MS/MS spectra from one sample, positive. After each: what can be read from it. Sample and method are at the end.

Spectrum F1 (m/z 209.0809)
(55.0184 8)[C3H3O+ loss of C8H10O3] (75.0444 8)[C3H7O2+ loss of C8H6O2] (81.0701 5)[C6H9+ loss of C5H4O4] (84.9599 25) (85.0286 6)[C4H5O2+ loss of C7H8O2] (91.0543 17)[C7H7+ loss of C4H6O4] (93.0336 28)[C6H5O+ loss of C5H8O3] (93.0700 16)[C7H9+ loss of C4H4O4]
(95.0492 9)[C6H7O+ loss of C5H6O3] (97.0650 6)[C6H9O+ loss of C5H4O3] (103.0543 10)[C8H7+ loss of C3H6O4] (106.0414 52)[C7H6O+•] (121.0649 66)[C8H9O+ loss of C3H4O3] (122.0674 5) (125.0598 19)[C7H9O2+ loss of C4H4O2] (125.9863 6)
(134.0363 7) (137.0601 5)[C8H9O2+ loss of C3H4O2] (139.0756 6)[C8H11O2+ loss of C3H2O2] (143.9969 9) (149.0599 100)[C9H9O2+ loss of C2H4O2] (150.0634 12) (153.0911 22)[C9H13O2+ loss of C2O2] (163.0756 5)[C10H11O2+ loss of CH2O2]
(177.0547 36)[C10H9O3+ loss of CH4O] (178.0582 5) (181.0860 21)[C10H13O3+ loss of CO] (209.0815 14)[C11H13O4+ precursor]
Ion formula C11H13O4+; adduct and structure open. Estimated probability 1.00. It comes off at 216 s.

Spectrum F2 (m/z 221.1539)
(67.0546 15)[C5H7+ loss of C9H14O2] (69.0702 10)[C5H9+ loss of C9H12O2] (79.0545 17)[C6H7+ loss of C8H14O2] (81.0701 23)[C6H9+ loss of C8H12O2] (91.0543 25)[C7H7+ loss of C7H14O2] (93.0700 30)[C7H9+ loss of C7H12O2] (95.0856 27)[C7H11+ loss of C7H10O2] (105.0699 44)[C8H9+ loss of C6H12O2]
(107.0856 24)[C8H11+ loss of C6H10O2] (109.1013 12)[C8H13+ loss of C6H8O2] (119.0856 76)[C9H11+ loss of C5H10O2] (121.1012 13)[C9H13+ loss of C5H8O2] (133.1012 36)[C10H13+ loss of C4H8O2] (143.0856 10)[C11H11+ loss of C3H10O2] (147.0805 26)[C10H11O+ loss of C4H10O] (147.1168 16)[C11H15+ loss of C3H6O2]
(159.1170 15)[C12H15+ loss of C2H6O2] (161.0963 15)[C11H13O+ loss of C3H8O] (161.1326 100)[C12H17+ loss of C2H4O2] (162.1360 14) (165.0911 16)[C10H13O2+ loss of C4H8] (175.1125 10) (175.1482 68)[C13H19+ loss of CH2O2] (176.1517 10)
(185.1326 28)[C14H17+ loss of 2 H2O] (193.1588 13) (203.1432 53)[C14H19O+ loss of H2O] (221.1538 86)[C14H21O2+ precursor]
Level 3: related to the [M+H-H2O]+ ion of 5-(6-Methyl-6-hydroxyheptyl)furan-2(5H)-one, CC(C)(O)CCCCCC1C=CC(=O)O1, with +C2H2 (+26.0157 Da). Ion formula C14H21O2+. Probably C2H2 more (two carbons and a double bond); the site is not known. Treat the relationship as a lead only. It comes off at 213 s.

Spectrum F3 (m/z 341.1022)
(55.0184 54)[C3H3O+] (95.0856 19)[C7H11+] (97.0649 21)[C6H9O+] (105.0699 19)[C8H9+] (111.0441 17)[C6H7O2+] (123.0805 19)[C8H11O+] (133.0648 30)[C9H9O+] (137.0598 55)[C8H9O2+]
(151.0754 29)[C9H11O2+ loss of C10H6O4] (161.0599 45)[C10H9O2+ loss of C9H8O4] (167.0706 23)[C9H11O3+ loss of C10H6O3] (175.0755 20)[C11H11O2+ loss of C8H6O4] (187.0757 18)[C12H11O2+ loss of C7H6O4] (189.0547 67)[C11H9O3+ loss of C8H8O3] (201.0549 23)[C12H9O3+ loss of C7H8O3] (202.0622 24)[C12H10O3+•]
(253.0859 37)[C16H13O3+ loss of C3H4O3] (255.0647 18)[C15H11O4+ loss of C4H6O2] (263.0703 29)[C17H11O3+ loss of C2H6O3] (280.0748 17)[C17H12O4+•] (281.0806 50)[C17H13O4+ loss of C2H4O2] (289.1798 29) (295.0955 23)[C18H15O4+ loss of CH2O2] (305.1740 24)
(309.0754 55)[C18H13O5+ loss of CH4O] (310.0818 32)[C18H14O5+•] (323.0927 36)[C19H15O5+ loss of H2O] (341.1024 100)[C19H17O6+ precursor]
Ion formula C19H17O6+; adduct and structure open. Estimated probability 1.00. It comes off at 211 s.

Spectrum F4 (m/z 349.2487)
(83.0856 1)[C6H11+] (93.0699 1)[C7H9+] (95.0855 1)[C7H11+] (107.0856 2)[C8H11+] (135.0916 2)[C8H11N2+] (139.1118 3)[C9H15O+] (159.1169 2)[C12H15+ loss of C8H18N2O3] (167.1067 1)[C10H15O2+ loss of C10H18N2O]
(171.1166 3)[C13H15+ loss of C7H18N2O3] (173.1324 1)[C13H17+ loss of C7H16N2O3] (193.1339 4)[C11H17N2O+ loss of C9H16O2] (211.1443 8)[C11H19N2O2+ loss of C9H14O] (212.1477 1) (217.1222 2)[C14H17O2+ loss of C6H16N2O] (239.1794 1)[C18H23+ loss of C2H10N2O3] (257.1900 12)[C18H25O+ loss of C2H8N2O2]
(258.1934 3) (261.1468 1) (267.1743 2)[C19H23O+ loss of CH10N2O2] (285.1844 4)[C19H25O2+ loss of CH8N2O] (287.1634 1) (303.1949 3)[C19H27O3+ loss of CH6N2] (303.2426 1)[C19H31N2O+ loss of CH2O2] (331.1908 5)
(331.2375 29)[C20H31N2O2+ loss of H2O] (332.1935 1) (332.2405 7) (349.2483 100)[C20H33N2O3+ precursor]
C20H33N2O3+; most likely C20H32N2O3 as [M+H]+. No structure assigned. Estimated probability 0.79. It comes off at 219 s.

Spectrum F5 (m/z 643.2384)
(131.0493 9)[C9H7O+] (137.0598 5)[C8H9O2+] (153.0548 6)[C8H9O3+ (piece *c1cc(OC)c(O)c(OC)c1)] (161.0600 6)[C10H9O2+] (163.0757 7)[C10H11O2+] (165.0550 5)[C9H9O3+] (167.0705 77)[C9H11O3+] (168.0738 6)
(173.0600 14)[C11H9O2+] (181.0497 99)[C9H9O4+ (piece *C(=O)c1cc(OC)c(O)c(OC)c1)] (182.0530 9) (187.0757 5)[C12H11O2+] (191.0704 100)[C11H11O3+] (192.0738 11) (205.0861 8)[C12H13O3+] (207.0653 7)[C11H11O4+]
(208.0729 6) (209.0802 5)[C11H13O4+] (219.1017 9)[C13H15O3+] (225.0760 14)[C11H13O5+ (piece *C(CO)C(=O)c1cc(OC)c(O)c(OC)c1)] (233.0810 12)[C13H13O4+] (235.0964 10)[C13H15O4+] (263.0915 15)[C14H15O5+] (357.1337 5)[C20H21O6+]
(385.1288 6)[C21H21O7+] (387.1437 5) (417.1546 19)[C22H25O8+] (418.1583 5)
HDPP-syringaresinol, C33H38O13, [M+H]+, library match (level 2). SMILES C1(c2cc(OC)c(O)c(OC)c2)OCC2C(c3cc(OC)c(OC(CO)C(=O)c4cc(OC)c(O)c(OC)c4)c(OC)c3)OCC12 Stereochemistry is not determined. It comes off at 219 s.

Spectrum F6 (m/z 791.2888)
(107.0492 11)[C7H7O+] (121.0648 8)[C8H9O+] (137.0598 25)[C8H9O2+] (149.0599 24)[C9H9O2+] (151.0755 12)[C9H11O2+] (153.0548 13)[C8H9O3+] (161.0598 8)[C10H9O2+] (167.0704 100)[C9H11O3+]
(177.0547 14)[C10H9O3+] (179.0702 7)[C10H11O3+] (181.0495 11)[C9H9O4+] (181.0860 11)[C10H13O3+] (191.0705 21)[C11H11O3+] (207.0651 12)[C11H11O4+] (209.0808 22)[C11H13O4+] (215.0704 10)[C13H11O3+]
(307.0952 12)[C19H15O4+] (335.0915 36)[C20H15O5+] (336.0959 9) (337.1075 10)[C20H17O5+] (351.1237 8)[C21H19O5+] (353.1023 53)[C20H17O6+] (354.1070 14) (355.1177 11)[C20H19O6+]
(357.1328 13)[C20H21O6+] (365.1017 10)[C21H17O6+] (367.1181 33)[C21H19O6+] (369.1341 11)[C21H21O6+]
Ion formula C42H47O15+; adduct and structure open. Estimated probability 0.93. It comes off at 217 s.

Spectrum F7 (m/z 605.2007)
(105.0334 3)[C7H5O+] (107.0492 6)[C7H7O+] (137.0598 6)[C8H9O2+] (151.0391 5)[C8H7O3+] (163.0758 2) (167.0706 5)[C9H11O3+] (175.0377 2) (177.0536 2)
(181.0490 2) (189.0522 37)[C9H10NaO3+] (191.0704 7)[C11H11O3+] (201.0535 2) (227.1287 2) (253.1411 81)[C12H22NaO4+] (254.1444 10) (275.1240 2)
(279.1563 17)[C14H24NaO4+] (349.1985 42) (350.2032 7) (351.2145 2) (378.1076 5) (390.1066 2) (393.0956 12) (408.1186 39)
(409.1234 11) (410.1334 9)[C21H23NaO7+•] (411.1400 2) (605.1999 100)[C31H34NaO11+ precursor]
C31H34NaO11+; most likely C31H34O11 as [M+Na]+. No structure assigned. Estimated probability 0.99. It comes off at 217 s.
Candidates for C31H34O11 [M+Na]+, with the chance of each: buddlenol A, COc1cc(C(O)C(CO)Oc2c(OC)cc(C3Oc4c(OC)cc(C=CC=O)cc4C3CO)cc2OC)ccc1O: 0.13; something else: 0.87

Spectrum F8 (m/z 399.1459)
(79.0545 11)[C6H7+] (81.0701 8)[C6H9+] (93.0699 9)[C7H9+] (95.0494 8)[C6H7O+] (95.0854 7)[C7H11+] (105.0702 8)[C8H9+] (107.0492 48)[C7H7O+] (107.0856 10)[C8H11+]
(125.0603 8)[C7H9O2+] (137.0600 7)[C8H9O2+] (153.0908 7)[C9H13O2+] (167.0705 100)[C9H11O3+] (167.1069 10)[C10H15O2+] (168.0742 11) (181.0496 35)[C9H9O4+] (191.0702 11)[C11H11O3+]
(217.0864 21)[C13H13O3+ loss of C9H10O4] (245.0811 38)[C14H13O4+ loss of C8H10O3] (279.1016 10)[C18H15O3+ loss of C4H8O4] (307.0952 13)[C19H15O4+ loss of C3H8O3] (317.1748 7) (321.0760 8)[C19H13O5+ loss of C3H10O2] (335.0916 12)[C20H15O5+ loss of C2H8O2] (339.1227 14)[C20H19O5+ loss of C2H4O2]
(352.0945 9) (367.1182 50)[C21H19O6+ loss of CH4O] (368.1230 22) (399.1496 29)
Ion formula C22H23O7+; adduct and structure open. Estimated probability 0.99. It comes off at 218 s.
Candidates, with the chance of each: COc1cc(C=C2C(=O)OCC2Cc2cc(OC)c(O)c(OC)c2)cc(OC)c1O as [M+H-H2O]+ (in silico): 0.08; Ciwujiatone, COc1cc(C(=O)C2COC(c3cc(OC)c(O)c(OC)c3)C2CO)cc(OC)c1O as [M+H-2H2O]+: 0.07; something else: 0.85

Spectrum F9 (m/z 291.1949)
(67.0546 24)[C5H7+] (79.0545 18)[C6H7+] (81.0701 29)[C6H9+] (91.0543 17)[C7H7+] (93.0700 28)[C7H9+ loss of C11H18O3] (95.0856 24)[C7H11+ loss of C11H16O3] (105.0700 26)[C8H9+ loss of C10H18O3] (107.0492 16)[C7H7O+ loss of C11H20O2]
(107.0856 28)[C8H11+ loss of C10H16O3] (109.1013 18)[C8H13+ loss of C10H14O3] (119.0856 29)[C9H11+ loss of C9H16O3] (123.0441 28)[C7H7O2+ loss of C11H20O] (131.0857 22)[C10H11+ loss of C8H16O3] (133.1013 21)[C10H13+ loss of C8H14O3] (135.0805 26)[C9H11O+ loss of C9H16O2] (139.0753 14)[C8H11O2+ loss of C10H16O]
(145.1013 21)[C11H13+ loss of C7H14O3] (147.0806 19)[C10H11O+ loss of C8H16O2] (147.1169 25)[C11H15+ loss of C7H12O3] (157.1015 15)[C12H13+ loss of C6H14O3] (161.0963 19)[C11H13O+ loss of C7H14O2] (189.0913 16)[C12H13O2+ loss of C6H14O] (227.1434 65)[C16H19O+ loss of C2H8O2] (245.1538 37)[C16H21O2+ loss of C2H6O]
(273.1489 51) (273.1849 75)[C18H25O2+ loss of H2O] (274.1881 16) (291.1952 100)[C18H27O3+ precursor]
Ion formula C18H27O3+; adduct and structure open. Estimated probability 1.00. It comes off at 219 s.

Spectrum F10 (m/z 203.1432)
(55.0184 1)[C3H3O+ loss of C11H16] (56.9653 1) (57.0704 5)[C4H9+ loss of C10H10O] (81.0701 1)[C6H9+ loss of C8H10O] (91.0543 4)[C7H7+ loss of C7H12O] (93.0700 1)[C7H9+ loss of C7H10O] (95.0856 1)[C7H11+ loss of C7H8O] (105.0700 5)[C8H9+ loss of C6H10O]
(107.0856 1)[C8H11+ loss of C6H8O] (117.0700 2)[C9H9+ loss of C5H10O] (119.0856 4)[C9H11+ loss of C5H8O] (129.0699 6)[C10H9+ loss of C4H10O] (130.0731 1) (131.0855 1)[C10H11+ loss of C4H8O] (133.1013 2)[C10H13+ loss of C4H6O] (143.0856 2)[C11H11+ loss of C3H8O]
(147.0806 23)[C10H11O+ loss of C4H8] (147.1169 9)[C11H15+ loss of C3H4O] (148.0838 3) (148.1203 1) (159.0807 1)[C11H11O+ loss of C3H8] (159.1172 2)[C12H15+ loss of C2H4O] (161.0966 2)[C11H13O+ loss of C3H6] (161.1325 2)[C12H17+ loss of C2H2O]
(175.0753 2) (175.1481 2)[C13H19+ loss of CO] (185.1327 5)[C14H17+ loss of H2O] (203.1433 100)[C14H19O+ precursor]
Ion formula C14H19O+; adduct and structure open. Estimated probability 1.00. It comes off at 215 s.

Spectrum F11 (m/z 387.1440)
(107.0492 18)[C7H7O+] (131.0493 16)[C9H7O+] (137.0598 63)[C8H9O2+] (151.0391 20)[C8H7O3+] (167.0704 100)[C9H11O3+] (175.0754 14)[C11H11O2+] (181.0495 14)[C9H9O4+] (191.0703 53)[C11H11O3+ loss of C10H12O4]
(195.0653 21)[C10H11O4+ loss of C11H12O3] (203.0701 17)[C12H11O3+ loss of C9H12O4] (215.0704 13)[C13H11O3+ loss of C8H12O4] (247.0750 12) (277.0850 13)[C18H13O3+ loss of C3H10O4] (279.1007 21)[C18H15O3+ loss of C3H8O4] (287.0699 12)[C19H11O3+ loss of C2H12O4] (291.1011 17)[C19H15O3+ loss of C2H8O4]
(305.0800 37)[C19H13O4+ loss of C2H10O3] (306.0851 14) (307.0955 20)[C19H15O4+ loss of C2H8O3] (319.0962 25)[C20H15O4+ loss of CH8O3] (324.0967 11) (337.1067 51)[C20H17O5+ loss of CH6O2] (338.1104 16) (339.1231 23)[C20H19O5+ loss of CH4O2]
(351.1229 23)[C21H19O5+ loss of 2 H2O] (357.1331 20)[C20H21O6+ loss of CH2O] (369.1334 16)[C21H21O6+ loss of H2O] (387.1420 19)[C21H23O7+ precursor]
Ion formula C21H23O7+; adduct and structure open. Estimated probability 1.00. It comes off at 211 s.

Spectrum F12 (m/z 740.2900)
(121.0285 7)[C7H5O2+] (137.0598 100)[C8H9O2+] (138.0632 7) (167.0701 6)[C9H11O3+] (175.0750 3) (181.0496 5)[C9H9O4+] (201.0551 3) (203.0703 3)
(205.0474 7) (233.0812 4) (235.0967 7)[C13H15O4+] (251.0911 4)[C13H15O5+] (263.0914 10)[C14H15O5+] (337.1070 5)[C20H17O5+] (369.1345 6)[C21H21O6+] (387.1437 30)[C21H23O7+]
(388.1478 6)
C38H46NO14+; most likely C38H42O14 as [M+NH4]+. No structure assigned. Estimated probability 0.96. It comes off at 210 s.

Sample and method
Mass spectrometer: Q Exactive
Material: bedding
Run type: medium control
Data set: ONR RatStudy
